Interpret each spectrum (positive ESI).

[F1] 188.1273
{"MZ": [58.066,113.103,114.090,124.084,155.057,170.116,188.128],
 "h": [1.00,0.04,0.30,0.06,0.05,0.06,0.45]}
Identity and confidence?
Composition C9H18NO3+; not identified further. Confidence 0.99. RT 18.4 min.
Peak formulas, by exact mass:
  m/z 58.066 C3H8N+
  m/z 114.090 C6H12NO+
  m/z 170.116 C9H16NO2+
  m/z 188.128 precursor

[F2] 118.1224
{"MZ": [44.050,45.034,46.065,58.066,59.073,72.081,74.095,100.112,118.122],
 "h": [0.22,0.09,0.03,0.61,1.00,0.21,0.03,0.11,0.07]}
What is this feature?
Composition C6H16NO+; not identified further. Likely class: Organonitrogen compounds. Confidence 1.00. RT 18.0 min.
Peak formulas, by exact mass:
  m/z 44.050 C2H6N+
  m/z 45.034 C2H5O+
  m/z 58.066 C3H8N+
  m/z 72.081 C4H10N+
  m/z 100.112 C6H14N+
  m/z 118.122 precursor

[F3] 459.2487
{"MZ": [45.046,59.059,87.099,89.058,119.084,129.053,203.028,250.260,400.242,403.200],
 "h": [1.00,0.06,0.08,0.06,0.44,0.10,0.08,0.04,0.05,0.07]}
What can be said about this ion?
No annotation. RT 17.9 min.

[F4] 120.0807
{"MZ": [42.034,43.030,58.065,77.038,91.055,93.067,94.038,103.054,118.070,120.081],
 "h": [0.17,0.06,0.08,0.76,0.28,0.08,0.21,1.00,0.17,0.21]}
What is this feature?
Composition C8H10N+; not identified further. Confidence 1.00. RT 19.2 min.
Peak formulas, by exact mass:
  m/z 42.034 C2H4N+
  m/z 77.038 C6H5+
  m/z 91.055 C7H7+
  m/z 103.054 C8H7+
  m/z 120.081 precursor

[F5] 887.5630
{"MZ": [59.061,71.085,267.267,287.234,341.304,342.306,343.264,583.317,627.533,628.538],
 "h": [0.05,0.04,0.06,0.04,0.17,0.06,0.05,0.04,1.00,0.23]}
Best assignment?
Likely formula C47H83O13P ([M+H]+, ion C47H84O13P+). Likely class: Glycerophospholipids. Confidence 0.95. RT 18.4 min.
Peak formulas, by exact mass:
  m/z 71.085 C5H11+
  m/z 267.267 C18H35O+
  m/z 341.304 C21H41O3+
  m/z 343.264 C23H35O2+
  m/z 627.533 C41H71O4+

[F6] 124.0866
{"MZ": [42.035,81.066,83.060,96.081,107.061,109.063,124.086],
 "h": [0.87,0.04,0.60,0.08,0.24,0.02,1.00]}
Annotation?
Composition C6H10N3+; not identified further. Confidence 1.00. RT 17.3 min.
Peak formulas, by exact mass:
  m/z 42.035 C2H4N+
  m/z 83.060 C4H7N2+
  m/z 107.061 C6H7N2+
  m/z 124.086 precursor

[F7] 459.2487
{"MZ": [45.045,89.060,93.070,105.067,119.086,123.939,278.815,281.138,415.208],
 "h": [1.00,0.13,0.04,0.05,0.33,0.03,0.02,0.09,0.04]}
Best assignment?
Not annotated. RT 17.4 min.

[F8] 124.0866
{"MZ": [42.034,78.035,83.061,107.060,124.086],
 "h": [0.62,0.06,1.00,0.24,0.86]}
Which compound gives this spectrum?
Composition C6H10N3+; not identified further. Likely class: Organonitrogen compounds. Confidence 1.00. RT 19.0 min.
Peak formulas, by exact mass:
  m/z 42.034 C2H4N+
  m/z 83.061 C4H7N2+
  m/z 107.060 C6H7N2+
  m/z 124.086 precursor

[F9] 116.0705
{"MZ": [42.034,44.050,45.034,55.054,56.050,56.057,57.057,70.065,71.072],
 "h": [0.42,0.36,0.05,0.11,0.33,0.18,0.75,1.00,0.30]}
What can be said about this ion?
Level 3: related to the [M+H]+ ion of VALINE, CC(C)C(N)C(=O)O, with -H2 (-2.0157 Da). Ion C5H10NO2+, neutral C5H9NO2. Suggests two fewer hydrogens (one more ring or double bond). The link is tentative. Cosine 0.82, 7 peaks. RT 17.4 min.
Peak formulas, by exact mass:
  m/z 42.034 C2H4N+
  m/z 44.050 C2H6N+
  m/z 45.034 C2H5O+
  m/z 55.054 C4H7+
  m/z 56.050 C3H6N+
  m/z 70.065 C4H8N+

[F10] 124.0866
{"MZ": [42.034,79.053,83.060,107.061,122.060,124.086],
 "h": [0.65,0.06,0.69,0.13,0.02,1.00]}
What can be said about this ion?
Composition C6H10N3+; not identified further. Confidence 1.00. RT 18.4 min.
Peak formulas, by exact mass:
  m/z 42.034 C2H4N+
  m/z 83.060 C4H7N2+
  m/z 107.061 C6H7N2+
  m/z 124.086 precursor

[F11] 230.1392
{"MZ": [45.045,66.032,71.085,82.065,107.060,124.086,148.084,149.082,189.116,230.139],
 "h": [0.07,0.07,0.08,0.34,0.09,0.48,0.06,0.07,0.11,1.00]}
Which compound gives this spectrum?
Composition C12H16N5+; not identified further. Likely class: Diazines. Confidence 0.94. RT 17.2 min.
Peak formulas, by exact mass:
  m/z 71.085 C5H11+
  m/z 82.065 C5H8N+
  m/z 107.060 C6H7N2+
  m/z 124.086 C6H10N3+
  m/z 149.082 C7H9N4+
  m/z 230.139 precursor

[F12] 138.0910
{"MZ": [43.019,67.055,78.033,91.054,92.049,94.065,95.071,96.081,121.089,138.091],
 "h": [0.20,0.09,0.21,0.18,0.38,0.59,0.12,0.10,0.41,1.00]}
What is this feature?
Composition C8H12NO+; not identified further. Likely class: Pyridines and derivatives. Confidence 1.00. RT 18.8 min.
Peak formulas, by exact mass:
  m/z 67.055 C5H7+
  m/z 78.033 C5H4N+
  m/z 91.054 C7H7+
  m/z 92.049 C6H6N+
  m/z 94.065 C6H8N+
  m/z 96.081 C6H10N+
  m/z 121.089 C8H11N+•
  m/z 138.091 precursor
Structure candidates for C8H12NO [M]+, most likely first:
  1-hydroxy-2,3,6-trimethylpyridin-1-ium, Cc1ccc(C)[n+](O)c1C, p=0.09
  1-hydroxy-3,4,5-trimethylpyridin-1-ium, Cc1c[n+](O)cc(C)c1C, p=0.07
  1-hydroxy-2,3,4-trimethylpyridin-1-ium, Cc1cc[n+](O)c(C)c1C, p=0.05
  1-hydroxy-2,4,6-trimethylpyridin-1-ium, Cc1cc(C)[n+](O)c(C)c1, p=0.05
  other, p=0.74

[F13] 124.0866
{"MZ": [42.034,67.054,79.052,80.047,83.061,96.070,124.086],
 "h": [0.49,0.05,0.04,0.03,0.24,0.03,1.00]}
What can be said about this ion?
Composition C6H10N3+; not identified further. Confidence 1.00. RT 19.0 min.
Peak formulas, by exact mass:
  m/z 42.034 C2H4N+
  m/z 67.054 C5H7+
  m/z 83.061 C4H7N2+
  m/z 124.086 precursor

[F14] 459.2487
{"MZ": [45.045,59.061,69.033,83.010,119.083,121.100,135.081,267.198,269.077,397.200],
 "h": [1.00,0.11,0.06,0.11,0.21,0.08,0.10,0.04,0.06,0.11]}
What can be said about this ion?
No annotation. RT 16.8 min.

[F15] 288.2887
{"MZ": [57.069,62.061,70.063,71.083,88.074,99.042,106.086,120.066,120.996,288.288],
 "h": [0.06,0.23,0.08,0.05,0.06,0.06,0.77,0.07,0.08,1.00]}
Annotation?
Composition C17H38NO2+; not identified further. Confidence 0.99. RT 17.7 min.
Peak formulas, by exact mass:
  m/z 106.086 C4H12NO2+
  m/z 288.288 precursor
Structure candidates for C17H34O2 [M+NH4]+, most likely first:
  FA 17:0, CCCCCCCCCCCCCCCCC(=O)O, p=0.21
  Methyl hexadecanoate, CCCCCCCCCCCCCCCC(=O)OC, p=0.06
  other, p=0.73

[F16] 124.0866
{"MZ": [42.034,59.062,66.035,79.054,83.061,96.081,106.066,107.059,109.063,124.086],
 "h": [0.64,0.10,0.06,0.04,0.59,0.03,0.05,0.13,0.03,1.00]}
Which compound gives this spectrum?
Composition C6H10N3+; not identified further. Confidence 1.00. RT 17.9 min.
Peak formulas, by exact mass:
  m/z 42.034 C2H4N+
  m/z 83.061 C4H7N2+
  m/z 107.059 C6H7N2+
  m/z 124.086 precursor

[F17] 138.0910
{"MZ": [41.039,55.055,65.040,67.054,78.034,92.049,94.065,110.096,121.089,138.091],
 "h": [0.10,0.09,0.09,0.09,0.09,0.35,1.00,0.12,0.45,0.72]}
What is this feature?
Composition C8H12NO+; not identified further. Likely class: Pyridines and derivatives. Confidence 1.00. RT 18.7 min.
Peak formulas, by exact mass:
  m/z 41.039 C3H5+
  m/z 55.055 C4H7+
  m/z 67.054 C5H7+
  m/z 78.034 C5H4N+
  m/z 92.049 C6H6N+
  m/z 94.065 C6H8N+
  m/z 110.096 C7H12N+
  m/z 121.089 C8H11N+•
  m/z 138.091 precursor
Structure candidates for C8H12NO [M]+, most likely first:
  1-hydroxy-2,3,6-trimethylpyridin-1-ium, Cc1ccc(C)[n+](O)c1C, p=0.09
  1-hydroxy-3,4,5-trimethylpyridin-1-ium, Cc1c[n+](O)cc(C)c1C, p=0.07
  1-hydroxy-2,3,4-trimethylpyridin-1-ium, Cc1cc[n+](O)c(C)c1C, p=0.05
  1-hydroxy-2,4,6-trimethylpyridin-1-ium, Cc1cc(C)[n+](O)c(C)c1, p=0.05
  other, p=0.74

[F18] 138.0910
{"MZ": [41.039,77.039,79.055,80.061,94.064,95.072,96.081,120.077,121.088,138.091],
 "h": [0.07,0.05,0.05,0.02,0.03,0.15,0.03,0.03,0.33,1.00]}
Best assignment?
Likely formula C8H11NO ([M+H]+, ion C8H12NO+). Confidence 0.73. RT 18.0 min.
Peak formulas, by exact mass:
  m/z 41.039 C3H5+
  m/z 77.039 C6H5+
  m/z 79.055 C6H7+
  m/z 96.081 C6H10N+
  m/z 121.088 C8H11N+•
  m/z 138.091 precursor
Structure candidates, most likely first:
  2,4,6-Trimethylpyridine 1-oxide, Cc1cc(C)[n+]([O-])c(C)c1 as [M+H]+, p=0.25
  1-hydroxy-2,4,5-trimethylpyridin-1-ium, Cc1cc(C)[n+](O)cc1C as [M]+, p=0.13
  1-hydroxy-2,3,6-trimethylpyridin-1-ium, Cc1ccc(C)[n+](O)c1C as [M]+, p=0.09
  1-hydroxy-2,3,4-trimethylpyridin-1-ium, Cc1cc[n+](O)c(C)c1C as [M]+, p=0.07
  2,3,5-trimethyl-1-oxidopyridin-1-ium, Cc1cc(C)c(C)[n+]([O-])c1 as [M+H]+, p=0.04
  other, p=0.42

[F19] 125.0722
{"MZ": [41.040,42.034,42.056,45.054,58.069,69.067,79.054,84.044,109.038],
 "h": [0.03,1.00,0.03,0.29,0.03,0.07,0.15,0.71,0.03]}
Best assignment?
Composition C6H9N2O+; not identified further. Confidence 0.91. RT 18.9 min.
Peak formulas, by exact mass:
  m/z 42.034 C2H4N+
  m/z 84.044 C4H6NO+

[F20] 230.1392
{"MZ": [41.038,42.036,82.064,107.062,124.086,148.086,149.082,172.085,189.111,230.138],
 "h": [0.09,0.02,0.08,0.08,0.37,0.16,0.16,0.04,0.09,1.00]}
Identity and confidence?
Composition C12H16N5+; not identified further. Likely class: Diazines. Confidence 1.00. RT 18.3 min.
Peak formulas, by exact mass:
  m/z 41.038 C3H5+
  m/z 124.086 C6H10N3+
  m/z 148.086 C8H10N3+
  m/z 149.082 C7H9N4+
  m/z 230.138 precursor

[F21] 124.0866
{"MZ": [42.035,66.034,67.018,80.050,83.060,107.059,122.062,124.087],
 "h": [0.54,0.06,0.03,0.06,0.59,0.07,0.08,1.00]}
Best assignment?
Composition C6H10N3+; not identified further. Confidence 1.00. RT 16.8 min.
Peak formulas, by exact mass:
  m/z 42.035 C2H4N+
  m/z 66.034 C4H4N+
  m/z 83.060 C4H7N2+
  m/z 124.087 precursor

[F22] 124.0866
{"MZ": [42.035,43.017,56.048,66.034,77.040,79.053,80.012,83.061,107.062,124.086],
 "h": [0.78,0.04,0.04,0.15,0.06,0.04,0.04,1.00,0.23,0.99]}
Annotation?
Composition C6H10N3+; not identified further. Confidence 1.00. RT 17.4 min.
Peak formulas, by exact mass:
  m/z 42.035 C2H4N+
  m/z 66.034 C4H4N+
  m/z 83.061 C4H7N2+
  m/z 124.086 precursor

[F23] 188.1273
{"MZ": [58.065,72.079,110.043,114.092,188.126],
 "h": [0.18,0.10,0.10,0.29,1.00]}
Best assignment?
Composition C9H18NO3+; not identified further. Confidence 0.98. RT 19.0 min.
Peak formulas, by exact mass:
  m/z 58.065 C3H8N+
  m/z 114.092 C6H12NO+
  m/z 188.126 precursor
Structure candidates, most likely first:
  (4,4-dimethylmorpholin-4-ium-2-yl) propanoate, CCC(=O)OC1C[N+](C)(C)CCO1 as [M]+, p=0.28
  ethyl 2-[ethyl(2-oxopropyl)amino]acetate, CCOC(=O)CN(CC)CC(C)=O as [M+H]+, p=0.07
  methyl (3S)-3-acetamido-4-methylpentanoate, COC(=O)CC(NC(C)=O)C(C)C as [M+H]+, p=0.04
  other, p=0.61

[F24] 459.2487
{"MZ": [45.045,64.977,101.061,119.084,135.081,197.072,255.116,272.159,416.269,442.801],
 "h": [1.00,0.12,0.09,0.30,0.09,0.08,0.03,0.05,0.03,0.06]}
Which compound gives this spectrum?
No confident match or formula. RT 18.5 min.

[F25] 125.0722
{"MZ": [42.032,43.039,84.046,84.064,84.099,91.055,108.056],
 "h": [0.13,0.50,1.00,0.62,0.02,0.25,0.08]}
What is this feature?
No confident match or formula. RT 19.1 min.

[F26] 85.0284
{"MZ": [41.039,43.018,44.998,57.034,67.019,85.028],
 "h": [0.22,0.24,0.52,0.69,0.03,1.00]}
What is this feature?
Composition C4H5O2+; not identified further. This ion alone may not settle the call. Confidence 0.98. RT 16.6 min.
Peak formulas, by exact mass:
  m/z 41.039 C3H5+
  m/z 43.018 C2H3O+
  m/z 44.998 CHO2+
  m/z 57.034 C3H5O+
  m/z 85.028 precursor

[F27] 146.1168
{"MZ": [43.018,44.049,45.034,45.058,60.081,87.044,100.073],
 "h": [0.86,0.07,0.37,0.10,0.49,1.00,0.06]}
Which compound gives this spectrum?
Likely formula C7H16NO2 ([M]+, ion C7H16NO2+). Confidence 0.89. RT 18.9 min.
Peak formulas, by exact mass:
  m/z 43.018 C2H3O+
  m/z 44.049 C2H6N+
  m/z 45.034 C2H5O+
  m/z 60.081 C3H10N+
  m/z 87.044 C4H7O2+
Structure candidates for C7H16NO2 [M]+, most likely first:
  Deoxycarnitine, C[N+](C)(C)CCCC(=O)O, p=0.31
  Acetylcholine, CC(=O)OCC[N+](C)(C)C, p=0.10
  other, p=0.59

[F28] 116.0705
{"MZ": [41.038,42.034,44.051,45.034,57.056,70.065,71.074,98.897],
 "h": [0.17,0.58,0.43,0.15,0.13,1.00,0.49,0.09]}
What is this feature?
Composition C5H10NO2+; not identified further. Confidence 1.00. RT 17.9 min.
Peak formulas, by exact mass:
  m/z 41.038 C3H5+
  m/z 42.034 C2H4N+
  m/z 45.034 C2H5O+
  m/z 70.065 C4H8N+

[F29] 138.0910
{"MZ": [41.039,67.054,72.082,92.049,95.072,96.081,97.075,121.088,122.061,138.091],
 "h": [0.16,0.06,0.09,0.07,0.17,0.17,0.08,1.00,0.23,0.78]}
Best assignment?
Composition C8H12NO+; not identified further. Confidence 0.99. RT 17.5 min.
Peak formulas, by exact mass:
  m/z 41.039 C3H5+
  m/z 67.054 C5H7+
  m/z 92.049 C6H6N+
  m/z 96.081 C6H10N+
  m/z 121.088 C8H11N+•
  m/z 138.091 precursor
Structure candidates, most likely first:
  2,4,6-Trimethylpyridine 1-oxide, Cc1cc(C)[n+]([O-])c(C)c1 as [M+H]+, p=0.17
  1-hydroxy-3,4,5-trimethylpyridin-1-ium, Cc1c[n+](O)cc(C)c1C as [M]+, p=0.09
  1-hydroxy-2,3,4-trimethylpyridin-1-ium, Cc1cc[n+](O)c(C)c1C as [M]+, p=0.09
  1-hydroxy-2,3,6-trimethylpyridin-1-ium, Cc1ccc(C)[n+](O)c1C as [M]+, p=0.08
  2,4,5-trimethyl-1-oxidopyridin-1-ium, Cc1cc(C)[n+]([O-])cc1C as [M+H]+, p=0.04
  other, p=0.53

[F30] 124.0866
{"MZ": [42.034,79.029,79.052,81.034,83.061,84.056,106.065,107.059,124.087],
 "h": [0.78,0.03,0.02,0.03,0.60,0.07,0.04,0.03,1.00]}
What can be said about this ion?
Composition C6H10N3+; not identified further. Confidence 1.00. RT 16.8 min.
Peak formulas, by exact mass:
  m/z 42.034 C2H4N+
  m/z 83.061 C4H7N2+
  m/z 84.056 C3H6N3+
  m/z 124.087 precursor

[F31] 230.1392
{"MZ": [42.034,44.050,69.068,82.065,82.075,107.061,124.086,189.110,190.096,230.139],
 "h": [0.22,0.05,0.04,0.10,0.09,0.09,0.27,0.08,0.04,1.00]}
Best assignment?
Composition C12H16N5+; not identified further. Likely class: Diazines. Confidence 0.94. RT 17.1 min.
Peak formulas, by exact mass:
  m/z 42.034 C2H4N+
  m/z 44.050 C2H6N+
  m/z 82.065 C5H8N+
  m/z 107.061 C6H7N2+
  m/z 124.086 C6H10N3+
  m/z 230.139 precursor

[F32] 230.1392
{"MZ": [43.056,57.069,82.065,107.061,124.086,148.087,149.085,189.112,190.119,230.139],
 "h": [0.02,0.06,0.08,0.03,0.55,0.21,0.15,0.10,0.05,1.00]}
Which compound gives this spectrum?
Composition C12H16N5+; not identified further. Likely class: Diazines. Confidence 1.00. RT 18.8 min.
Peak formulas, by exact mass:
  m/z 57.069 C4H9+
  m/z 82.065 C5H8N+
  m/z 107.061 C6H7N2+
  m/z 124.086 C6H10N3+
  m/z 148.087 C8H10N3+
  m/z 189.112 C10H13N4+
  m/z 230.139 precursor

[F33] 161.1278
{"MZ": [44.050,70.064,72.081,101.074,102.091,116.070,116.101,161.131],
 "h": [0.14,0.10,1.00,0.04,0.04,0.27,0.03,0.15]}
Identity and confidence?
Composition C7H17N2O2+; not identified further. Likely class: Carboxylic acids and derivatives. Confidence 1.00. RT 17.8 min.
Peak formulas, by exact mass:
  m/z 44.050 C2H6N+
  m/z 70.064 C4H8N+
  m/z 72.081 C4H10N+
  m/z 116.070 C5H10NO2+

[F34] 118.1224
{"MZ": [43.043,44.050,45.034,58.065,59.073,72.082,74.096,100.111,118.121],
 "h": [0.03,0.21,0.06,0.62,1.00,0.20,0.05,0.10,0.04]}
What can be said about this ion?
Composition C6H16NO+; not identified further. Likely class: Organonitrogen compounds. Confidence 1.00. RT 18.6 min.
Peak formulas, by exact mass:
  m/z 44.050 C2H6N+
  m/z 45.034 C2H5O+
  m/z 58.065 C3H8N+
  m/z 72.082 C4H10N+
  m/z 74.096 C4H12N+
  m/z 100.111 C6H14N+
  m/z 118.121 precursor

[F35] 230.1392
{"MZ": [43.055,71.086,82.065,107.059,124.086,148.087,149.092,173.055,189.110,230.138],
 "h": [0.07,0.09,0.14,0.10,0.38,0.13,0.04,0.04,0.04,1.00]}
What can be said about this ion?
Composition C12H16N5+; not identified further. Likely class: Diazines. Confidence 0.94. RT 17.7 min.
Peak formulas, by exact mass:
  m/z 43.055 C3H7+
  m/z 82.065 C5H8N+
  m/z 124.086 C6H10N3+
  m/z 148.087 C8H10N3+
  m/z 230.138 precursor

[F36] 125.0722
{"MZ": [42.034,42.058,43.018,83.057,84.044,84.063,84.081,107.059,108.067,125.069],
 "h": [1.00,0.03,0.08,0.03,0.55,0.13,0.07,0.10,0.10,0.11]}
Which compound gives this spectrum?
Composition C6H9N2O+; not identified further. Confidence 0.91. RT 16.5 min.
Peak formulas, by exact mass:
  m/z 42.034 C2H4N+
  m/z 43.018 C2H3O+
  m/z 84.044 C4H6NO+
  m/z 108.067 C6H8N2+•

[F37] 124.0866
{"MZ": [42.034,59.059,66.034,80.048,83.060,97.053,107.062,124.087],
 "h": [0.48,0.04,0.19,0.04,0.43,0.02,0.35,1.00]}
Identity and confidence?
Composition C6H10N3+; not identified further. Confidence 1.00. RT 18.5 min.
Peak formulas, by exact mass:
  m/z 42.034 C2H4N+
  m/z 66.034 C4H4N+
  m/z 83.060 C4H7N2+
  m/z 124.087 precursor

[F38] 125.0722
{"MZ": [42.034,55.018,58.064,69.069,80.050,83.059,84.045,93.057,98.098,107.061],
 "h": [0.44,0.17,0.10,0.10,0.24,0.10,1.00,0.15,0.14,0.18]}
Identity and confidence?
Composition C6H9N2O+; not identified further. Confidence 0.91. RT 17.8 min.
Peak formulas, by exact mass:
  m/z 42.034 C2H4N+
  m/z 55.018 C3H3O+
  m/z 58.064 C3H8N+
  m/z 69.069 C5H9+
  m/z 80.050 C5H6N+
  m/z 83.059 C4H7N2+
  m/z 84.045 C4H6NO+
  m/z 107.061 C6H7N2+

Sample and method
Organism or sample type: Homo sapiens
Mass spectrometer: 6545 Q-TOF LC/MS
Study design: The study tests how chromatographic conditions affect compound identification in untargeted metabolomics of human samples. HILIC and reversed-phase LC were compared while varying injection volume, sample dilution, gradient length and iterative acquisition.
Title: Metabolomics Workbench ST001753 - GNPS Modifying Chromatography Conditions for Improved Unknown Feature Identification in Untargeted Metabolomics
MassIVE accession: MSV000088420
